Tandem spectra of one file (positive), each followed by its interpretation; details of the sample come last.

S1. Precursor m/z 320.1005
strong (>30%): 150.100 [C8H12N3+ (piece *NC(=N)NCc1ccccc1)] 171.004 161.024 202.107 [C10H12N5+] 145.052 167.077 143.093 [C5H11N4O+] 116.000 [C3H3ClN3+] 108.082 [C7H10N+ (piece *NCc1ccccc1)] 120.946 102.090 123.116 222.936
medium (5-30%): 105.045 265.003 173.009 256.034 91.070 166.046 91.053 [C7H7+ benzyl/tropylium] 156.002 170.939
Which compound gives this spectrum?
Benzamil, N=C(NCc1ccccc1)NC(=O)c1nc(Cl)c(N)nc1N; C13H14ClN7O, [M+H]+. No standard was run. RT 3.6 min.
Structure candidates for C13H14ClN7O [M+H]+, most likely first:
  Benzamil, N=C(NCc1ccccc1)NC(=O)c1nc(Cl)c(N)nc1N 1.00
  not listed 0.00

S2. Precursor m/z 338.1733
strong (>30%): 165.054 [C9H9O3+] 247.108 [C18H15O+ (loss of C3H9NO2)] 141.071 [C11H9+] 205.096 232.086 229.099 [C18H13+] 252.079 179.085 [C14H11+] 117.069 [C9H9+] 203.085 [C16H11+] 115.055 [C9H7+] 219.081 [C16H11O+] 221.096 [C16H13O+] 234.108 233.088 128.062 219.117 [C17H15+] 123.041 129.066 119.048 [C8H7O+] 178.075
medium (5-30%): 137.061 [C8H9O2+]
Which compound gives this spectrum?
[M+H]+ of C21H23NO3: Olopatadine, CN(C)CCC=C1c2ccccc2COc2ccc(CC(=O)O)cc21, or an isomer much like it. RT 3.9 min.
Structure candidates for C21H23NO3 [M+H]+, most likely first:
  Olopatadine, CN(C)CCC=C1c2ccccc2COc2ccc(CC(=O)O)cc21 0.41
  not listed 0.59

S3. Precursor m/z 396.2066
strong (>30%): 123.024 165.070 98.060 [C5H8NO+]
medium (5-30%): 166.075 262.121 124.028 291.147 167.077 194.098 202.103 [C13H13FN+] 130.937 165.107 [C11H14F+] 195.097 263.110 114.129 121.103 [C6H14FO+] 330.837
weak (<5%): 225.081 [C14H10FN2+] 216.871 55.914 130.064 [C9H8N+] 193.045
Best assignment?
Spiperone, O=C(CCCN1CCC2(CC1)C(=O)NCN2c1ccccc1)c1ccc(F)cc1; C23H26FN3O2, [M+H]+. No standard was run. Class: Organooxygen compounds. RT 3.9 min.
Structure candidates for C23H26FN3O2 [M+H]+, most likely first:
  Spiperone, O=C(CCCN1CCC2(CC1)C(=O)NCN2c1ccccc1)c1ccc(F)cc1 0.96
  not listed 0.04

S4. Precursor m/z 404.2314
strong (>30%): 313.179 404.231 [C25H30N3O2+ precursor] 312.173 91.053 [C7H7+] 208.111 [C15H14N+] 168.082 [C12H10N+] 221.119 181.088 251.155 [C17H19N2+] 220.109
medium (5-30%): 194.095 [C14H12N+] 314.180 269.188 [C19H25O+] 182.094 [C13H12N+] 239.154 [C16H19N2+] 209.122 237.136 [C16H17N2+] 210.125 169.089 258.129 [C19H16N+] 206.090 [C10H12N3O2+] 234.125
Annotation?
[M+H]+ of C25H29N3O2: metergoline, CN1CC(CNC(=O)OCc2ccccc2)CC2c3cccc4c3c(cn4C)CC21, or an isomer much like it. RT 4.1 min.
Structure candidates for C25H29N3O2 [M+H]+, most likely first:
  metergoline, CN1CC(CNC(=O)OCc2ccccc2)CC2c3cccc4c3c(cn4C)CC21 0.47
  not listed 0.53

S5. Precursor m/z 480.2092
strong (>30%): 315.096 [C16H15N2O5+] 359.120 [C18H19N2O6+]
medium (5-30%): 269.102 [C13H17O6+] 316.099 268.094 226.088 [C14H12NO2+] 210.092 [C14H12NO+] 148.111 [C10H14N+ (piece *CCN(C)Cc1ccccc1)] 267.087 [C13H15O6+] 360.128 254.083 301.095 [C19H13N2O2+] 255.078 209.085 345.116 241.106 [C12H17O5+] 281.091 [C16H13N2O3+] 166.123 [C10H16NO+ (piece *OCCN(C)Cc1ccccc1)] 317.102 149.116 [C7H17O3+] 299.102 [C16H15N2O4+] 195.028 [C9H7O5+]
What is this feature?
Nicardipine, COC(=O)C1=C(C)NC(C)=C(C(=O)OCCN(C)Cc2ccccc2)C1c1cccc([N+](=O)[O-])c1; C26H29N3O6, [M+H]+. No standard was run. RT 4.2 min.
Structure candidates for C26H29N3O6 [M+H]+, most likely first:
  Nicardipine, COC(=O)C1=C(C)NC(C)=C(C(=O)OCCN(C)Cc2ccccc2)C1c1cccc([N+](=O)[O-])c1 0.94
  not listed 0.06

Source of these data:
Mass spectrometer: maXis
Preparation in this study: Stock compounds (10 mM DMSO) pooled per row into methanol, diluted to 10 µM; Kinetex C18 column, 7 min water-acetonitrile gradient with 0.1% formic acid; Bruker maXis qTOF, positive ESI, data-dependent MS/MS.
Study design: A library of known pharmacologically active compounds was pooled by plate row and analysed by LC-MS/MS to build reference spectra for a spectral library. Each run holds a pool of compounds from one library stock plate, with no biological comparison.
Run type: standard
Extract: methanol
Dose: 10 µM
Title: NIH Pharmacologically Active Library
